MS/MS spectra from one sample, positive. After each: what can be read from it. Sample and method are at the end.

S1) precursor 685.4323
97.028:9[C5H5O2+] 107.085:9[C8H11+] 109.028:38[C6H5O2+] 109.101:12[C8H13+] 119.085:9[C9H11+] 121.101:17[C9H13+] 123.117:10[C9H15+] 127.039:30[C6H7O3+] 133.101:13[C10H13+] 135.116:10[C10H15+] 147.116:10[C11H15+] 161.132:9[C12H17+] 169.049:10[C8H9O4+] 175.148:10[C13H19+] 187.059:19[C8H11O5+] 189.164:16[C14H21+] 215.179:14[C16H23+] 229.070:46[C10H13O6+] 247.081:63[C10H15O7+] 421.346:100[C30H45O+] 422.349:32 439.356:10[C30H47O2+]
Interpretation: Composition C40H61O9+; not identified further. Elutes at 12.6 min.

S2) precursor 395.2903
114.055:9[C5H8NO2+] 126.055:34 140.070:5[C7H10NO2+] 144.065:5[C6H10NO3+] 152.070:17[C8H10NO2+] 320.258:4[C20H34NO2+] 338.268:5[C20H36NO3+] 349.284:3[C21H37N2O2+] 364.248:3[C21H34NO4+] 395.289:100[C22H39N2O4+ (precursor)]
Interpretation: Composition C22H39N2O4+; not identified further. Elutes at 12.2 min.

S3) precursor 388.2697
90.055:100[C3H8NO2+] 91.058:4 95.085:6[C7H11+] 109.101:4[C8H13+] 114.054:4[C5H8NO2+] 118.086:9[C5H12NO2+] 128.070:4[C6H10NO2+] 211.205:8[C14H27O+] 300.252:8[C17H34NO3+] 328.248:15[C18H34NO4+] 342.265:6[C19H36NO4+] 356.240:4[C19H34NO5+] 370.258:14[C20H36NO5+] 386.229:8 388.269:59[C20H38NO6+ (precursor)]
Interpretation: Likely formula C20H37NO6 ([M+H]+, ion C20H38NO6+). Elutes at 12.4 min.

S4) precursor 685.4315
107.085:9[C8H11+] 109.028:29[C6H5O2+] 109.101:12[C8H13+] 119.085:9[C9H11+] 121.101:17[C9H13+] 123.116:8[C9H15+] 127.039:23[C6H7O3+] 133.101:12[C10H13+] 135.117:10[C10H15+] 147.117:8[C11H15+] 159.116:8[C12H15+] 161.132:8[C12H17+] 169.049:9[C8H9O4+] 175.147:9[C13H19+] 187.060:17[C8H11O5+] 189.163:14[C14H21+] 215.179:15[C16H23+] 229.070:27[C10H13O6+] 247.081:51[C10H15O7+] 421.346:100[C30H45O+] 422.350:32 439.357:9[C30H47O2+]
Interpretation: Composition C40H61O9+; not identified further. Elutes at 12.6 min.

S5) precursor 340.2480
95.085:6[C7H11+] 109.101:5[C8H13+] 114.055:5[C5H8NO2+] 126.054:32 128.070:26[C6H10NO2+] 140.034:6[C6H6NO3+] 140.070:14[C7H10NO2+] 144.065:10[C6H10NO3+] 152.033:11[C7H6NO3+] 152.070:9[C8H10NO2+] 154.049:68[C7H8NO3+] 172.060:26[C7H10NO4+] 182.081:14[C9H12NO3+] 302.211:5 304.225:6[C19H30NO2+] 320.222:38 321.225:7 322.237:25[C19H32NO3+] 323.240:5 338.232:31 338.269:55 340.248:100[C19H34NO4+ (precursor)]
Interpretation: Likely formula C19H33NO4 ([M+H]+, ion C19H34NO4+). Elutes at 12.6 min.

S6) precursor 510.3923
86.097:14[C5H12N+] 104.107:76[C5H14NO+] 105.111:4 125.000:18[C2H6O4P+] 166.062:5[C5H13NO3P+] 184.073:37[C5H15NO4P+] 510.392:100[C26H57NO6P+ (precursor)]
Interpretation: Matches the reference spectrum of LPC O-18:0: C26H56NO6P, ion [M+H]+. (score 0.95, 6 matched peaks). Elutes at 12.3 min.

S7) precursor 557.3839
73.028:12[C3H5O2+] 83.049:23[C5H7O+] 109.101:9[C8H13+] 121.101:9[C9H13+] 135.117:7[C10H15+] 161.132:9[C12H17+] 173.132:9[C13H17+] 175.148:7[C13H19+] 185.132:9[C14H17+] 187.147:16[C14H19+] 201.163:7[C15H21+] 213.163:8[C16H21+] 227.178:8[C17H23+] 309.257:75[C23H33+] 310.260:18 327.268:20[C23H35O+] 407.330:33[C29H43O+] 408.334:9 425.340:30[C29H45O2+] 426.344:10 459.309:20[C28H43O5+] 557.383:100[C34H53O6+ (precursor)]
Interpretation: Likely formula C34H52O6 ([M+H]+, ion C34H53O6+). Elutes at 12.0 min.

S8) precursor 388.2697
90.055:100[C3H8NO2+] 95.085:5[C7H11+] 118.086:5[C5H12NO2+] 211.205:5[C14H27O+] 300.253:6[C17H34NO3+] 328.248:11[C18H34NO4+] 370.258:11[C20H36NO5+] 388.269:45[C20H38NO6+ (precursor)]
Interpretation: Likely formula C20H37NO6 ([M+H]+, ion C20H38NO6+). Elutes at 12.5 min.

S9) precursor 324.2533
81.070:3[C6H9+] 95.085:3[C7H11+] 97.029:2[C5H5O2+] 109.101:3[C8H13+] 110.060:2[C6H8NO+] 124.075:2[C7H10NO+] 126.055:8 128.070:10[C6H10NO2+] 138.091:2[C8H12NO+] 140.034:2[C6H6NO3+] 140.070:13[C7H10NO2+] 152.071:4[C8H10NO2+] 154.049:20[C7H8NO3+] 154.086:2[C8H12NO2+] 166.086:9[C9H12NO2+] 172.060:9 308.222:10[C18H30NO3+] 322.237:7 324.252:100[C19H34NO3+ (precursor)]
Interpretation: Likely formula C19H33NO3 ([M+H]+, ion C19H34NO3+). Elutes at 12.3 min.
Candidates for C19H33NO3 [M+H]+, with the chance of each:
  Melophlin O, CCC(C)CCCCCCCCC(O)=C1C(=O)C(C)N(C)C1=O (15%)
  Melophlin N, CC(C)CCCCCCCCCC(O)=C1C(=O)C(C)N(C)C1=O (12%)
  Melophlin C, CCCCCCCC(C)CCCC(O)=C1C(=O)C(C)N(C)C1=O (9%)
  melophlin B, CCCCCCCCC(C)CCC(O)=C1C(=O)C(C)N(C)C1=O (6%)
  none of these (58%)

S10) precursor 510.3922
86.096:12[C5H12N+] 104.107:74[C5H14NO+] 105.110:4 124.999:16[C2H6O4P+] 166.062:5[C5H13NO3P+] 184.073:38[C5H15NO4P+] 510.391:100[C26H57NO6P+ (precursor)]
Interpretation: [M+H]+ of LPC O-18:0, C26H56NO6P; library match, given at the level the spectrum supports. The spectrum gives chain length, not branching or attachment site. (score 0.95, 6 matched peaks). Elutes at 12.3 min.

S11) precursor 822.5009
109.028:18[C6H5O2+] 109.101:7[C8H13+] 119.085:7[C9H11+] 121.101:12[C9H13+] 123.117:8[C9H15+] 127.039:14[C6H7O3+] 133.101:7[C10H13+] 135.117:9[C10H15+] 147.116:9[C11H15+] 169.050:8[C8H9O4+] 187.060:11[C8H11O5+] 189.163:17[C14H21+] 215.179:14[C16H23+] 229.070:15[C10H13O6+] 247.081:31[C10H15O7+] 289.091:12[C12H17O8+] 299.237:9[C21H31O+] 421.346:100[C30H45O+] 422.350:31 439.356:18[C30H47O2+] 707.414:25[C42H59O9+] 708.416:12
Interpretation: Likely formula C44H68O13 ([M+NH4]+, ion C44H72NO13+). Likely class: Prenol lipids. Elutes at 12.6 min.

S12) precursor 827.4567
109.028:7[C6H5O2+] 184.073:13 204.086:6 229.070:6 247.082:5[C10H15O7+] 410.251:10 421.345:5 422.349:11 463.316:9 707.411:100 708.416:44 709.418:10 767.432:37[C42H64NaO11+] 768.435:16 769.437:5 827.453:74[C44H68NaO13+ (precursor)]
Interpretation: Likely formula C44H68O13 ([M+Na]+, ion C44H68NaO13+). Likely class: Prenol lipids. Elutes at 12.5 min.

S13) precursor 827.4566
109.028:4[C6H5O2+] 184.073:8 204.086:4 229.070:4 247.081:5[C10H15O7+] 287.074:6 329.084:5 421.345:7 422.350:11 463.320:7 707.412:100 708.416:42 709.419:9 767.433:46[C42H64NaO11+] 768.438:21 769.441:6 827.454:86[C44H68NaO13+ (precursor)]
Interpretation: Likely formula C44H68O13 ([M+Na]+, ion C44H68NaO13+). Elutes at 12.5 min.

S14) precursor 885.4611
109.028:6[C6H5O2+] 127.039:12[C6H7O3+] 169.049:6[C8H9O4+] 184.073:5 187.059:4 229.070:5[C10H13O6+] 247.081:17[C10H15O7+] 248.084:5 419.330:4 420.332:4 437.342:4 438.344:5 705.397:60[C40H58NaO9+] 706.400:23 707.403:6 765.418:56 766.422:25 767.426:6 825.439:23 826.443:12 881.506:3 885.459:100[C46H70NaO15+ (precursor)]
Interpretation: Likely formula C46H70O15 ([M+Na]+, ion C46H70NaO15+). Elutes at 12.1 min.

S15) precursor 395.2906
114.055:7[C5H8NO2+] 126.055:34 128.071:4[C6H10NO2+] 140.070:8[C7H10NO2+] 144.065:10[C6H10NO3+] 152.070:15[C8H10NO2+] 166.086:4[C9H12NO2+] 320.257:5[C20H34NO2+] 338.267:6[C20H36NO3+] 395.290:100[C22H39N2O4+ (precursor)]
Interpretation: Composition C22H39N2O4+; not identified further. Elutes at 12.1 min.

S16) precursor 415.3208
93.070:4[C7H9+] 95.085:5[C7H11+] 107.085:6[C8H11+] 109.100:5[C8H13+] 111.080:6[C7H11O+] 119.085:4[C9H11+] 123.116:4[C9H15+] 133.064:8[C9H9O+] 135.117:13[C10H15+] 153.091:7[C9H13O2+] 159.116:4[C12H15+] 165.090:8[C10H13O2+] 171.116:6[C13H15+] 173.132:5[C13H17+] 203.142:5[C14H19O+] 211.148:4[C16H19+] 261.185:38[C17H25O2+] 262.188:6 383.295:11[C26H39O2+] 384.298:4 397.310:4[C27H41O2+] 415.320:100[C27H43O3+ (precursor)]
Interpretation: Composition C27H43O3+; not identified further. Elutes at 12.2 min.

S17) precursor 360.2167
81.070:5[C6H9+] 93.070:10[C7H9+] 95.085:5[C7H11+] 107.085:6[C8H11+] 114.055:20[C5H8NO2+] 121.064:6[C8H9O+] 126.054:7 128.070:20[C6H10NO2+] 140.034:16[C6H6NO3+] 154.049:21[C7H8NO3+] 158.045:6[C6H8NO4+] 165.126:5[C11H17O+] 172.060:8[C7H10NO4+] 182.081:23[C9H12NO3+] 191.142:100[C13H19O+] 192.102:9[C11H14NO2+] 192.146:18 342.206:26[C21H28NO3+] 342.242:9 343.209:6 344.258:15 360.217:31[C21H30NO4+ (precursor)]
Interpretation: Composition C21H30NO4+; not identified further. Elutes at 12.3 min.

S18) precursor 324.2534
81.070:2[C6H9+] 95.085:3[C7H11+] 97.028:2[C5H5O2+] 109.101:2[C8H13+] 110.060:2[C6H8NO+] 112.075:2[C6H10NO+] 123.116:1[C9H15+] 124.076:2[C7H10NO+] 126.055:7 128.070:8[C6H10NO2+] 138.091:1[C8H12NO+] 140.070:14[C7H10NO2+] 152.070:2[C8H10NO2+] 154.050:20[C7H8NO3+] 154.086:2[C8H12NO2+] 166.086:10[C9H12NO2+] 172.060:8 182.081:2[C9H12NO3+] 304.229:1 308.222:11[C18H30NO3+] 322.238:9 324.253:100[C19H34NO3+ (precursor)]
Interpretation: Likely formula C19H33NO3 ([M+H]+, ion C19H34NO3+). Likely class: Pyrrolidines. Elutes at 12.3 min.
Candidates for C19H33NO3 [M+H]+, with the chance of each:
  Melophlin O, CCC(C)CCCCCCCCC(O)=C1C(=O)C(C)N(C)C1=O (15%)
  Melophlin N, CC(C)CCCCCCCCCC(O)=C1C(=O)C(C)N(C)C1=O (12%)
  Melophlin C, CCCCCCCC(C)CCCC(O)=C1C(=O)C(C)N(C)C1=O (9%)
  melophlin B, CCCCCCCCC(C)CCC(O)=C1C(=O)C(C)N(C)C1=O (6%)
  none of these (58%)

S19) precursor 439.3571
83.049:39[C5H7O+] 95.086:24[C7H11+] 107.085:39[C8H11+] 109.101:39[C8H13+] 119.085:33[C9H11+] 121.100:51[C9H13+] 133.101:30[C10H13+] 135.116:25[C10H15+] 147.116:30[C11H15+] 159.116:26[C12H15+] 161.132:18[C12H17+] 173.132:23[C13H17+] 187.147:21[C14H19+] 189.163:21[C14H21+] 215.179:21[C16H23+] 325.252:18[C23H33O+] 405.314:26[C29H41O+] 421.346:83[C30H45O+] 422.349:27 423.325:100[C29H43O2+] 437.340:23 439.355:36[C30H47O2+ (precursor)]
Interpretation: Composition C30H47O2+; not identified further. Elutes at 12.5 min.

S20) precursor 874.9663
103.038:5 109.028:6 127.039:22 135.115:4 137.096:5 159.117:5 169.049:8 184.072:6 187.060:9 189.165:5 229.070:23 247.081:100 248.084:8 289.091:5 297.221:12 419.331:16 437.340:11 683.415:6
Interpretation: Unassigned. Elutes at 12.0 min.

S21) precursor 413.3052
83.049:27[C5H7O+] 95.086:12[C7H11+] 109.101:11[C8H13+] 119.085:21[C9H11+] 121.101:9[C9H13+] 157.100:8[C12H13+] 171.117:9[C13H15+] 185.133:14[C14H17+] 189.128:13[C13H17O+] 199.148:10[C15H19+] 261.185:9[C17H25O2+] 279.211:11[C21H27+] 297.222:12[C21H29O+] 315.233:10[C21H31O2+] 323.237:21[C23H31O+] 377.284:12[C27H37O+] 381.279:53[C26H37O2+] 382.199:42 382.283:14 395.295:31[C27H39O2+] 396.299:8 413.305:100[C27H41O3+ (precursor)]
Interpretation: Composition C27H41O3+; not identified further. Likely class: Steroids and steroid derivatives. Elutes at 12.4 min.

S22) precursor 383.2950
95.085:13[C7H11+] 105.070:12[C8H9+] 107.085:17[C8H11+] 119.085:28[C9H11+] 121.101:20[C9H13+] 133.101:39[C10H13+] 145.101:16[C11H13+] 147.117:14[C11H15+] 159.116:13[C12H15+] 171.116:13[C13H15+] 173.132:34[C13H17+] 175.147:12[C13H19+] 185.132:15[C14H17+] 187.147:28[C14H19+] 191.142:39[C13H19O+] 213.163:12[C16H21+] 325.252:100[C23H33O+] 326.255:22 365.283:54[C26H37O+] 366.287:15 381.279:25 383.294:88[C26H39O2+ (precursor)]
Interpretation: Composition C26H39O2+; not identified further. Elutes at 12.5 min.

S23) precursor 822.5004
109.028:25[C6H5O2+] 109.101:9[C8H13+] 121.101:14[C9H13+] 123.116:8[C9H15+] 127.038:19[C6H7O3+] 133.101:8[C10H13+] 169.049:9[C8H9O4+] 184.073:13 187.059:11[C8H11O5+] 189.163:16[C14H21+] 215.179:12[C16H23+] 229.070:30[C10H13O6+] 247.081:33[C10H15O7+] 289.091:12[C12H17O8+] 299.236:10[C21H31O+] 421.345:100[C30H45O+] 422.349:34 439.356:21[C30H47O2+] 440.359:8 707.412:22[C42H59O9+] 708.416:10 767.433:8
Interpretation: Composition C44H72NO13+; not identified further. Likely class: Prenol lipids. Elutes at 12.6 min.

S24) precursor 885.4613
109.028:3[C6H5O2+] 127.039:13[C6H7O3+] 169.049:5[C8H9O4+] 184.073:4 187.060:4[C8H11O5+] 229.070:7 247.081:18 248.084:6 419.330:3 420.334:4 437.340:3 438.344:4 705.397:62[C40H58NaO9+] 706.400:28 707.404:6 765.418:58 766.422:26 767.426:7 825.439:18[C44H66NaO13+] 826.442:9 881.507:4 885.460:100[C46H70NaO15+ (precursor)]
Interpretation: Likely formula C46H70O15 ([M+Na]+, ion C46H70NaO15+). Elutes at 12.1 min.

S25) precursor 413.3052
83.049:23[C5H7O+] 95.086:8[C7H11+] 107.085:8[C8H11+] 109.101:12[C8H13+] 119.085:18[C9H11+] 121.101:12[C9H13+] 145.100:8[C11H13+] 157.101:9[C12H13+] 171.117:11[C13H15+] 185.132:19[C14H17+] 189.127:13[C13H17O+] 261.185:9[C17H25O2+] 279.210:10[C21H27+] 297.221:9[C21H29O+] 323.236:29[C23H31O+] 377.283:9[C27H37O+] 381.279:75[C26H37O2+] 382.199:16 382.282:24 395.294:31[C27H39O2+] 396.297:10 413.305:100[C27H41O3+ (precursor)]
Interpretation: Composition C27H41O3+; not identified further. Elutes at 12.4 min.

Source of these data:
Sample origin: Melophlus (sponge)
Sample: method: C18 reversed phase, positive ESI, Bruker ImpactII Qq-TOF; extract: dichloromethane-methanol (1:1); material: frozen sponge tissue; setting: Guam
Dataset: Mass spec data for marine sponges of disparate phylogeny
